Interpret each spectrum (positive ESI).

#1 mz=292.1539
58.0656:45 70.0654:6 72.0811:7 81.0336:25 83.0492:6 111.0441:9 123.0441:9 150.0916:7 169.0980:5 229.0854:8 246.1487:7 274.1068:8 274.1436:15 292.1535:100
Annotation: Tentative composition C16H22NO4+. (p = 0.86). RT 0.6 min.
Peak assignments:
  58.0656: C3H8N+
  70.0654: C4H8N+
  72.0811: C4H10N+
  81.0336: C5H5O+
  83.0492: C5H7O+
  111.0441: C6H7O2+
  123.0441: C7H7O2+
  150.0916: C9H12NO+
  229.0854: C14H13O3+ (loss of C2H9NO)
  246.1487: C15H20NO2+ (loss of CH2O2)
  274.1436: C16H20NO3+ (loss of H2O)
  292.1535: C16H22NO4+ precursor

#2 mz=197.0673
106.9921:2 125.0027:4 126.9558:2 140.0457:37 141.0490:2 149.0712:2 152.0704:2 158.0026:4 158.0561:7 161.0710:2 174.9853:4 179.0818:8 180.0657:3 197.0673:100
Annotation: Likely formula C7H8N4O3 ([M+H]+, ion C7H9N4O3+). (p = 0.93). RT 0.9 min.
Ranked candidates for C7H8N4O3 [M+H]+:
  0.27 1,7-dimethyluric acid, Cn1c(=O)[nH]c2[nH]c(=O)n(C)c2c1=O
  0.04 1,9-dimethyluric acid, Cn1c(=O)[nH]c2c([nH]c(=O)n2C)c1=O
  0.04 1,3-dimethyluric acid, Cn1c(=O)c2[nH]c(=O)[nH]c2n(C)c1=O
  0.65 other
Peak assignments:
  140.0457: C5H6N3O2+ (loss of C2H3NO)
  158.0561: C5H8N3O3+ (loss of C2HN)
  197.0673: C7H9N4O3+ precursor

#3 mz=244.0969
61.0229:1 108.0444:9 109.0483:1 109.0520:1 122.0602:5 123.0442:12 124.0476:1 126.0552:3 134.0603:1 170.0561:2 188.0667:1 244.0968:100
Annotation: Likely formula C14H13NO3 ([M+H]+, ion C14H14NO3+). (p = 0.82). RT 0.6 min.
Peak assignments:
  108.0444: C6H6NO+
  122.0602: C7H8NO+
  123.0442: C7H7O2+
  126.0552: C6H8NO2+
  134.0603: C8H8NO+
  244.0968: C14H14NO3+ precursor

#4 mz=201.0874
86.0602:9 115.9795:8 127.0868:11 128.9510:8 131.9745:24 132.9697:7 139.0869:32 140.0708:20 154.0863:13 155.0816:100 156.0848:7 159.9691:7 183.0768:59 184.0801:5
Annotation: Likely formula C8H12N2O4 ([M+H]+, ion C8H13N2O4+). (p = 0.95). RT 0.8 min.
Peak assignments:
  86.0602: C4H8NO+
  127.0868: C6H11N2O+ (loss of C2H2O3)
  139.0869: C7H11N2O+ (loss of CH2O3)
  140.0708: C7H10NO2+ (loss of CH3NO2)
  155.0816: C7H11N2O2+ (loss of CH2O2)
  183.0768: C8H11N2O3+ (loss of H2O)

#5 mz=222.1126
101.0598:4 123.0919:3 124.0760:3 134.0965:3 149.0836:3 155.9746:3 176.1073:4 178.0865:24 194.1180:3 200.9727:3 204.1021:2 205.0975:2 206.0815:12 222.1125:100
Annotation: Likely formula C12H15NO3 ([M+H]+, ion C12H16NO3+). (p = 0.72). RT 0.4 min.
Peak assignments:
  101.0598: C5H9O2+
  124.0760: C7H10NO+ (loss of C5H6O2)
  134.0965: C9H12N+ (loss of C3H4O3)
  149.0836: C9H11NO+•
  176.1073: C11H14NO+ (loss of CH2O2)
  178.0865: C10H12NO2+ (loss of C2H4O)
  194.1180: C11H16NO2+ (loss of CO)
  204.1021: C12H14NO2+ (loss of H2O)
  206.0815: C11H12NO3+ (loss of CH4)
  222.1125: C12H16NO3+ precursor

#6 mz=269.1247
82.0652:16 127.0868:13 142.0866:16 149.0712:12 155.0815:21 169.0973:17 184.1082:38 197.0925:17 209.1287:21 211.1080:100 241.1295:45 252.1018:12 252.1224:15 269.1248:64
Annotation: Tentative composition C11H17N4O4+. (p = 0.67). RT 0.5 min.
Ranked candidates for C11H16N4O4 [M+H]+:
  0.19 1,4,7,10-tetrazabicyclo[10.3.0]pentadecane-2,5,8,11-tetrone, O=C1CNC(=O)CNC(=O)C2CCCN2C(=O)CN1
  0.16 Razoxane, CC(CN1CC(=O)NC(=O)C1)N1CC(=O)NC(=O)C1
  0.04 4,4'-propane-1,3-diyldipiperazine-2,6-dione, O=C1CN(CCCN2CC(=O)NC(=O)C2)CC(=O)N1
  0.03 1-[2-(2,6-dioxopiperazin-1-yl)propyl]piperazine-2,6-dione, CC(CN1C(=O)CNCC1=O)N1C(=O)CNCC1=O
  0.58 other
Peak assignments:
  82.0652: C5H8N+
  127.0868: C6H11N2O+
  142.0866: C7H12NO2+
  149.0712: C8H9N2O+
  155.0815: C7H11N2O2+
  169.0973: C8H13N2O2+
  184.1082: C8H14N3O2+ (loss of C3H3NO2)
  197.0925: C9H13N2O3+ (loss of C2H4N2O)
  211.1080: C10H15N2O3+ (loss of CH2N2O)
  241.1295: C10H17N4O3+ (loss of CO)
  252.1224: C11H16N4O3+•
  269.1248: C11H17N4O4+ precursor

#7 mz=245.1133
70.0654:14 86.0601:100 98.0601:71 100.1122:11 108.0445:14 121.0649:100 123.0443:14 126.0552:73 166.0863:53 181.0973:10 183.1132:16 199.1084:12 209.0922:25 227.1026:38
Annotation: Likely formula C10H16N2O5 ([M+H]+, ion C10H17N2O5+). Class: Carboxylic acids and derivatives. (p = 0.72). RT 0.8 min.
Peak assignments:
  70.0654: C4H8N+
  86.0601: C4H8NO+
  98.0601: C5H8NO+
  100.1122: C6H14N+
  108.0445: C6H6NO+
  121.0649: C8H9O+
  123.0443: C7H7O2+
  126.0552: C6H8NO2+
  166.0863: C9H12NO2+ (loss of CH5NO3)
  181.0973: C9H13N2O2+ (loss of CH2O2 + H2O)
  183.1132: C9H15N2O2+ (loss of CH2O3)
  199.1084: C9H15N2O3+ (loss of CH2O2)
  209.0922: C10H13N2O3+ (loss of 2 H2O)
  227.1026: C10H15N2O4+ (loss of H2O)

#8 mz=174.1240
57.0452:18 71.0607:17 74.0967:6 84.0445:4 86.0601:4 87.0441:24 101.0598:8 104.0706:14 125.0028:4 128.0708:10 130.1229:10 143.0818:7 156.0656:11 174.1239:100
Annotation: Likely formula C7H15N3O2 ([M+H]+, ion C7H16N3O2+). (p = 0.91). RT 0.4 min.
Ranked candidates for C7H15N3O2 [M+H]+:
  0.22 CN=C(NC)NCCCC(=O)O (in silico)
  0.78 other
Peak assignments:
  57.0452: C2H5N2+
  71.0607: C3H7N2+
  74.0967: C4H12N+
  84.0445: C4H6NO+ (loss of C3H10N2O)
  86.0601: C4H8NO+ (loss of C3H8N2O)
  87.0441: C4H7O2+ (loss of C3H9N3)
  101.0598: C5H9O2+ (loss of C2H7N3)
  104.0706: C4H10NO2+ (loss of C3H6N2)
  128.0708: C6H10NO2+ (loss of CH6N2)
  143.0818: C6H11N2O2+ (loss of CH5N)
  174.1239: C7H16N3O2+ precursor

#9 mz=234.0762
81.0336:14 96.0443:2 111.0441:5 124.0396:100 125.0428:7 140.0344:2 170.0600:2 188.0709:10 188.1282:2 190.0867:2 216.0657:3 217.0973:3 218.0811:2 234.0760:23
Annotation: The ion is C12H12NO4+. (p = 1.00). RT 0.4 min.
Peak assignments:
  81.0336: C5H5O+
  111.0441: C6H7O2+
  124.0396: C6H6NO2+
  188.0709: C11H10NO2+ (loss of CH2O2)
  234.0760: C12H12NO4+ precursor

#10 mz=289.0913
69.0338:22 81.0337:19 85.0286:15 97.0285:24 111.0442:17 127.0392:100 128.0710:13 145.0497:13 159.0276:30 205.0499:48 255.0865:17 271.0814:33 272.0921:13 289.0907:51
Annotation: The ion is C12H17O8+. (p = 0.95). RT 0.4 min.
Peak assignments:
  69.0338: C4H5O+
  81.0337: C5H5O+
  85.0286: C4H5O2+
  97.0285: C5H5O2+
  111.0442: C6H7O2+
  127.0392: C6H7O3+
  145.0497: C6H9O4+
  205.0499: C11H9O4+ (loss of CH8O4)
  271.0814: C12H15O7+ (loss of H2O)
  289.0907: C12H17O8+ precursor

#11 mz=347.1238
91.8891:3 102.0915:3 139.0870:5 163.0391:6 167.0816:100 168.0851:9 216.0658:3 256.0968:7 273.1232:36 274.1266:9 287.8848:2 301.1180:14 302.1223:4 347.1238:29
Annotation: Likely formula C17H18N2O6 ([M+H]+, ion C17H19N2O6+). (p = 0.96). RT 1.1 min.
Peak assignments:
  139.0870: C7H11N2O+
  163.0391: C9H7O3+
  167.0816: C8H11N2O2+
  256.0968: C15H14NO3+ (loss of C2H5NO3)
  273.1232: C15H17N2O3+ (loss of C2H2O3)
  301.1180: C16H17N2O4+ (loss of CH2O2)
  347.1238: C17H19N2O6+ precursor

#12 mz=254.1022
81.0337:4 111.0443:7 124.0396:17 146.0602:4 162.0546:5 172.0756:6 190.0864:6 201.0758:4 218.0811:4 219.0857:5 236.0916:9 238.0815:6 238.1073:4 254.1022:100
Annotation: The ion is C12H16NO5+. (p = 0.99). RT 0.3 min.
Peak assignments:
  81.0337: C5H5O+
  111.0443: C6H7O2+
  124.0396: C6H6NO2+
  146.0602: C9H8NO+
  162.0546: C9H8NO2+ (loss of C3H8O3)
  172.0756: C11H10NO+ (loss of CH6O4)
  190.0864: C11H12NO2+ (loss of CH2O2 + H2O)
  201.0758: C9H13O5+ (loss of C3H3N)
  218.0811: C12H12NO3+ (loss of 2 H2O)
  236.0916: C12H14NO4+ (loss of H2O)
  254.1022: C12H16NO5+ precursor

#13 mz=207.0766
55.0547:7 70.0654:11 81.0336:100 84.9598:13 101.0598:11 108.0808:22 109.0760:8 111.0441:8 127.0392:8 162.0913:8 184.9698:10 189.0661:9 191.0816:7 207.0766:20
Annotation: Tentative composition C10H11N2O3+. (p = 0.79). RT 0.5 min.
Peak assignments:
  55.0547: C4H7+
  70.0654: C4H8N+
  81.0336: C5H5O+
  108.0808: C7H10N+ (loss of C3HNO3)
  109.0760: C6H9N2+ (loss of C4H2O3)
  111.0441: C6H7O2+ (loss of C4H4N2O)
  127.0392: C6H7O3+ (loss of C4H4N2)
  189.0661: C10H9N2O2+ (loss of H2O)
  207.0766: C10H11N2O3+ precursor

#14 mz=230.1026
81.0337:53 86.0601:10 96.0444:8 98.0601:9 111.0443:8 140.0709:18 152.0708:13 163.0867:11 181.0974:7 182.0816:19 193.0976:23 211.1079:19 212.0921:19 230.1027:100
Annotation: The ion is C10H16NO5+. (p = 0.93). RT 0.4 min.
Peak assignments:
  81.0337: C5H5O+
  86.0601: C4H8NO+
  96.0444: C5H6NO+
  98.0601: C5H8NO+
  111.0443: C6H7O2+
  140.0709: C7H10NO2+ (loss of C3H6O3)
  152.0708: C8H10NO2+ (loss of C2H6O3)
  182.0816: C9H12NO3+ (loss of CH4O2)
  212.0921: C10H14NO4+ (loss of H2O)
  230.1027: C10H16NO5+ precursor

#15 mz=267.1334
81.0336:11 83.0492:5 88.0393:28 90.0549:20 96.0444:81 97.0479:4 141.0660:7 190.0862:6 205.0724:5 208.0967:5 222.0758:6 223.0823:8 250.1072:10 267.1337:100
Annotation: The ion is C13H19N2O4+. (p = 0.94). RT 0.7 min.
Peak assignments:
  81.0336: C5H5O+
  83.0492: C5H7O+
  88.0393: C3H6NO2+
  90.0549: C3H8NO2+
  96.0444: C5H6NO+
  141.0660: C6H9N2O2+
  190.0862: C11H12NO2+ (loss of C2H7NO2)
  208.0967: C11H14NO3+ (loss of C2H5NO)
  222.0758: C11H12NO4+ (loss of C2H7N)
  250.1072: C13H16NO4+ (loss of NH3)
  267.1337: C13H19N2O4+ precursor

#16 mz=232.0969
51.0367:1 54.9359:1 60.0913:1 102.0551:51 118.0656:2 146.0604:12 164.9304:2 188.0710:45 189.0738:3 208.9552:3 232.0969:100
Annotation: The ion is C13H14NO3+. (p = 0.93). RT 1.5 min.
Peak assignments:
  102.0551: C4H8NO2+
  146.0604: C9H8NO+ (loss of C4H6O2)
  188.0710: C11H10NO2+ (loss of C2H4O)
  232.0969: C13H14NO3+ precursor

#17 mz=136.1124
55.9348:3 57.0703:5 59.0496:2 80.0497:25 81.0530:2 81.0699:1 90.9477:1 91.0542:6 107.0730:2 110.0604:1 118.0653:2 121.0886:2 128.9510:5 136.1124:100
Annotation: The ion is C9H14N+. (p = 0.97). RT 0.5 min.
Peak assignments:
  57.0703: C4H9+ (loss of C5H5N)
  80.0497: C5H6N+ (loss of C4H8)
  81.0699: C6H9+ (loss of C3H5N)
  91.0542: C7H7+ (loss of C2H7N)
  136.1124: C9H14N+ precursor

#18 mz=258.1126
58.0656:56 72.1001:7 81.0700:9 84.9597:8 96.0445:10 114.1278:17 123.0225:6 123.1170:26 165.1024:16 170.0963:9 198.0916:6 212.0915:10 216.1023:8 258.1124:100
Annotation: Tentative composition C15H16NO3+. (p = 0.76). RT 0.8 min.
Peak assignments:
  58.0656: C3H8N+
  81.0700: C6H9+
  96.0445: C5H6NO+
  170.0963: C12H12N+ (loss of C3H4O3)
  198.0916: C13H12NO+ (loss of C2H4O2)
  216.1023: C13H14NO2+ (loss of C2H2O)
  258.1124: C15H16NO3+ precursor

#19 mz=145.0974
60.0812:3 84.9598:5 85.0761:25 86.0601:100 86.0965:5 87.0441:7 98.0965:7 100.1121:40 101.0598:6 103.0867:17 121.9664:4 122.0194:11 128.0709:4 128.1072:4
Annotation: Likely formula C6H12N2O2 ([M+H]+, ion C6H13N2O2+). (p = 0.93). RT 0.4 min.
Ranked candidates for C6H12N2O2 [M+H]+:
  0.45 N,N'-Diacetylethylenediamine, CC(=O)NCCNC(C)=O
  0.55 other
Peak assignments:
  85.0761: C4H9N2+ (loss of C2H4O2)
  86.0601: C4H8NO+ (loss of C2H5NO)
  86.0965: C5H12N+ (loss of CHNO2)
  87.0441: C4H7O2+ (loss of C2H6N2)
  101.0598: C5H9O2+ (loss of CH4N2)
  103.0867: C4H11N2O+ (loss of C2H2O)
  128.0709: C6H10NO2+ (loss of NH3)

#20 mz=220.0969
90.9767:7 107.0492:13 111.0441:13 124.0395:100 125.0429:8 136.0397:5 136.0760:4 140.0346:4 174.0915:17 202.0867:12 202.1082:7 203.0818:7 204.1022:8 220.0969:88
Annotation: The ion is C12H14NO3+. (p = 1.00). RT 0.5 min.
Peak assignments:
  107.0492: C7H7O+
  111.0441: C6H7O2+
  124.0395: C6H6NO2+ (loss of C6H8O)
  136.0397: C7H6NO2+ (loss of C5H8O)
  136.0760: C8H10NO+ (loss of C4H4O2)
  140.0346: C6H6NO3+ (loss of C6H8)
  174.0915: C11H12NO+ (loss of CH2O2)
  202.0867: C12H12NO2+ (loss of H2O)
  220.0969: C12H14NO3+ precursor

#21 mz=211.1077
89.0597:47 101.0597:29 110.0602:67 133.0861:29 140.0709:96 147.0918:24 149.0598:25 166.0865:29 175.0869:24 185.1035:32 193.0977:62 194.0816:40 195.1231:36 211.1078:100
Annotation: Not annotated. RT 0.6 min.

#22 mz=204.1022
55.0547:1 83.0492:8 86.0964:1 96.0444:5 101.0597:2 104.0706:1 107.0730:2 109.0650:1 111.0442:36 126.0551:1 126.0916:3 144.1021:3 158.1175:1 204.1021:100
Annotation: The ion is C12H14NO2+. (p = 0.96). RT 0.4 min.
Peak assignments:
  83.0492: C5H7O+
  96.0444: C5H6NO+
  101.0597: C5H9O2+
  111.0442: C6H7O2+ (loss of C6H7N)
  204.1021: C12H14NO2+ precursor

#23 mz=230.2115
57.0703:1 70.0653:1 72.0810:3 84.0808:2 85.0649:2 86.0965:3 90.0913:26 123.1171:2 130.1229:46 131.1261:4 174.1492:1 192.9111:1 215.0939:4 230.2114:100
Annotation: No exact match. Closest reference: 4-Hydroxy-1-(2-hydroxyethyl)-2,2,6,6-tetramethylpiperidine, CC1(C)CC(O)CC(C)(C)N1CCO ([M+H]+ 202.1802), shifted by +28.0313 (+C2H4). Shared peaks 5, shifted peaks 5. So [M+H]+ of C13H27NO2. The link is tentative. RT 0.8 min.
Peak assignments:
  57.0703: C4H9+
  70.0653: C4H8N+
  72.0810: C4H10N+
  84.0808: C5H10N+
  85.0649: C5H9O+
  86.0965: C5H12N+
  90.0913: C4H12NO+
  123.1171: C9H15+
  130.1229: C7H16NO+
  230.2114: C13H28NO2+ precursor

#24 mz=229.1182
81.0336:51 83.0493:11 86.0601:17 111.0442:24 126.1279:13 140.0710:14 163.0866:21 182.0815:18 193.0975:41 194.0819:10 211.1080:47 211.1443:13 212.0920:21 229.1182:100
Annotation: The ion is C10H17N2O4+. (p = 0.97). RT 0.4 min.
Peak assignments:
  81.0336: C5H5O+
  83.0493: C5H7O+
  86.0601: C4H8NO+
  111.0442: C6H7O2+
  126.1279: C8H16N+
  140.0710: C7H10NO2+ (loss of C3H7NO2)
  163.0866: C9H11N2O+ (loss of CH6O3)
  182.0815: C9H12NO3+ (loss of CH5NO)
  193.0975: C10H13N2O2+ (loss of 2 H2O)
  194.0819: C10H12NO3+ (loss of H2O + NH3)
  211.1080: C10H15N2O3+ (loss of H2O)
  212.0920: C10H14NO4+ (loss of NH3)
  229.1182: C10H17N2O4+ precursor

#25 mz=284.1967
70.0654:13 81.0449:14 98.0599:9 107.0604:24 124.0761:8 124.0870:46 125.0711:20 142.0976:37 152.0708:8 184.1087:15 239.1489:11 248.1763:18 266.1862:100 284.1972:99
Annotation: Likely formula C14H25N3O3 ([M+H]+, ion C14H26N3O3+). (p = 0.95). RT 0.8 min.
Ranked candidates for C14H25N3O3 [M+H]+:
  0.07 CCCCCC(O)CC(=O)NC(CO)Cc1cnc[nH]1 (in silico)
  0.03 CCC(O)CCCCC(=O)NC(CO)Cc1cnc[nH]1 (in silico)
  0.03 O=C(CCCCCCCO)NC(CO)Cc1cnc[nH]1 (in silico)
  0.87 other
Peak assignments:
  70.0654: C4H8N+
  81.0449: C4H5N2+
  98.0599: C5H8NO+
  107.0604: C6H7N2+
  124.0761: C7H10NO+
  124.0870: C6H10N3+
  125.0711: C6H9N2O+
  142.0976: C6H12N3O+
  152.0708: C8H10NO2+
  184.1087: C8H14N3O2+
  248.1763: C14H22N3O+ (loss of 2 H2O)
  266.1862: C14H24N3O2+ (loss of H2O)
  284.1972: C14H26N3O3+ precursor

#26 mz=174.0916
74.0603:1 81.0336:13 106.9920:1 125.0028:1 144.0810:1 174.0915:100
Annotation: The ion is C11H12NO+. (p = 0.93). RT 0.6 min.
Peak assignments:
  74.0603: C3H8NO+
  81.0336: C5H5O+ (loss of C6H7N)
  144.0810: C10H10N+ (loss of CH2O)
  174.0915: C11H12NO+ precursor

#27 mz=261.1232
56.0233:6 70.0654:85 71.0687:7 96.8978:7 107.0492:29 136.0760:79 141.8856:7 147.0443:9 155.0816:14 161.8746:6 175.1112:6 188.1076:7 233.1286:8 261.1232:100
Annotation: [M+H]+ of C14H16N2O3. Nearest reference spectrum cyclo(tyrosyl-prolyl), O=C1C(Cc2ccc(O)cc2)N=C(O)C2CCCN12; the fit is partial, so an isomer is as likely. RT 1.5 min.
Peak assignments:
  70.0654: C4H8N+
  107.0492: C7H7O+
  136.0760: C8H10NO+
  147.0443: C9H7O2+
  155.0816: C7H11N2O2+
  188.1076: C12H14NO+ (loss of C2H3NO2)
  233.1286: C13H17N2O2+ (loss of CO)
  261.1232: C14H17N2O3+ precursor

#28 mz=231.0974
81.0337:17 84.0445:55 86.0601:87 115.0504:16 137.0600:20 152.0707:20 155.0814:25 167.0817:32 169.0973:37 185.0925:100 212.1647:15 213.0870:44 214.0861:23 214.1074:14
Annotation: Likely formula C9H14N2O5 ([M+H]+, ion C9H15N2O5+). (p = 0.91). RT 0.6 min.
Peak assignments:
  81.0337: C5H5O+
  84.0445: C4H6NO+
  86.0601: C4H8NO+
  115.0504: C4H7N2O2+
  137.0600: C8H9O2+ (loss of CH6N2O3)
  152.0707: C8H10NO2+ (loss of CH5NO3)
  155.0814: C7H11N2O2+ (loss of C2H4O3)
  167.0817: C8H11N2O2+ (loss of CH2O2 + H2O)
  169.0973: C8H13N2O2+ (loss of CH2O3)
  185.0925: C8H13N2O3+ (loss of CH2O2)
  213.0870: C9H13N2O4+ (loss of H2O)

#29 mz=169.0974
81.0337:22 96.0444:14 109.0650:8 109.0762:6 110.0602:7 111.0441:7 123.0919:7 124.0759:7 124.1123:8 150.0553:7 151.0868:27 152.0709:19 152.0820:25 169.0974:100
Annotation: The ion is C8H13N2O2+. (p = 0.99). RT 0.3 min.
Peak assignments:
  81.0337: C5H5O+ (loss of C3H8N2O)
  96.0444: C5H6NO+ (loss of C3H7NO)
  109.0650: C7H9O+ (loss of CH4N2O)
  109.0762: C6H9N2+ (loss of C2H4O2)
  110.0602: C6H8NO+ (loss of C2H5NO)
  111.0441: C6H7O2+ (loss of C2H6N2)
  123.0919: C7H11N2+ (loss of CH2O2)
  124.0759: C7H10NO+ (loss of CH3NO)
  151.0868: C8H11N2O+ (loss of H2O)
  152.0709: C8H10NO2+ (loss of NH3)
  169.0974: C8H13N2O2+ precursor

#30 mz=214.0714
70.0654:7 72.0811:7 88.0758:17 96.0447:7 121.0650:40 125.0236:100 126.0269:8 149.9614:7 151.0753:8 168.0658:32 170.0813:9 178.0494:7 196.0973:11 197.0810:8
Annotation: Likely formula C9H11NO5 ([M+H]+, ion C9H12NO5+). (p = 0.93). RT 1.0 min.
Ranked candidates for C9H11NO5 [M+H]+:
  0.11 CC(NC(=O)c1ccc(CO)o1)C(=O)O (in silico)
  0.89 other
Peak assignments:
  70.0654: C4H8N+
  96.0447: C5H6NO+
  121.0650: C8H9O+ (loss of CH3NO4)
  125.0236: C6H5O3+ (loss of C3H7NO2)
  168.0658: C8H10NO3+ (loss of CH2O2)
  170.0813: C8H12NO3+ (loss of CO2)
  178.0494: C9H8NO3+ (loss of 2 H2O)

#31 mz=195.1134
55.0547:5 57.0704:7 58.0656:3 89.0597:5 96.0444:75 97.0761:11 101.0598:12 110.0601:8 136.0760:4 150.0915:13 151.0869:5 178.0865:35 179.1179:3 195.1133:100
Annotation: The ion is C10H15N2O2+. (p = 0.91). RT 0.5 min.
Peak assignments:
  55.0547: C4H7+
  57.0704: C4H9+
  58.0656: C3H8N+
  96.0444: C5H6NO+ (loss of C5H9NO)
  97.0761: C5H9N2+ (loss of C5H6O2)
  101.0598: C5H9O2+ (loss of C5H6N2)
  110.0601: C6H8NO+ (loss of C4H7NO)
  136.0760: C8H10NO+ (loss of C2H5NO)
  150.0915: C9H12NO+ (loss of CH3NO)
  151.0869: C8H11N2O+ (loss of C2H4O)
  178.0865: C10H12NO2+ (loss of NH3)
  195.1133: C10H15N2O2+ precursor

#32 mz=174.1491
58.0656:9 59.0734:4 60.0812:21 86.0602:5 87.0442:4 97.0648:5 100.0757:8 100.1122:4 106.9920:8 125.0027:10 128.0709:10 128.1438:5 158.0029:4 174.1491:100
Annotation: The ion is C9H20NO2+. (p = 0.99). RT 0.4 min.
Ranked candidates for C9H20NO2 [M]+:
  0.30 Muscarine, CC1OC(C[N+](C)(C)C)CC1O
  0.70 other
Peak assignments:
  58.0656: C3H8N+
  60.0812: C3H10N+
  86.0602: C4H8NO+ (loss of C5H12O)
  87.0442: C4H7O2+ (loss of C5H13N)
  97.0648: C6H9O+ (loss of C3H11NO)
  100.0757: C5H10NO+ (loss of C4H10O)
  100.1122: C6H14N+ (loss of C3H6O2)
  128.1438: C8H18N+ (loss of CH2O2)
  174.1491: C9H20NO2+ precursor

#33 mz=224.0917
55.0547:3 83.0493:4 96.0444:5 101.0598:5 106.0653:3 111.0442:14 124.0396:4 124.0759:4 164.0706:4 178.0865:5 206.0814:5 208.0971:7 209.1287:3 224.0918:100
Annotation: The ion is C11H14NO4+. (p = 0.99). RT 0.3 min.
Peak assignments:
  55.0547: C4H7+
  83.0493: C5H7O+
  96.0444: C5H6NO+
  101.0598: C5H9O2+
  106.0653: C7H8N+
  111.0442: C6H7O2+
  124.0396: C6H6NO2+
  124.0759: C7H10NO+
  164.0706: C9H10NO2+ (loss of C2H4O2)
  178.0865: C10H12NO2+ (loss of CH2O2)
  206.0814: C11H12NO3+ (loss of H2O)
  224.0918: C11H14NO4+ precursor

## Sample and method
Species: Homo sapiens
MS platform: Q Exactive
This injection: material: stool; clinical group: schizophrenia; method: positive mode, Q Exactive
Title: Schizophrenia and aging study
Keywords: Metabolomics, Stool, LC/MS
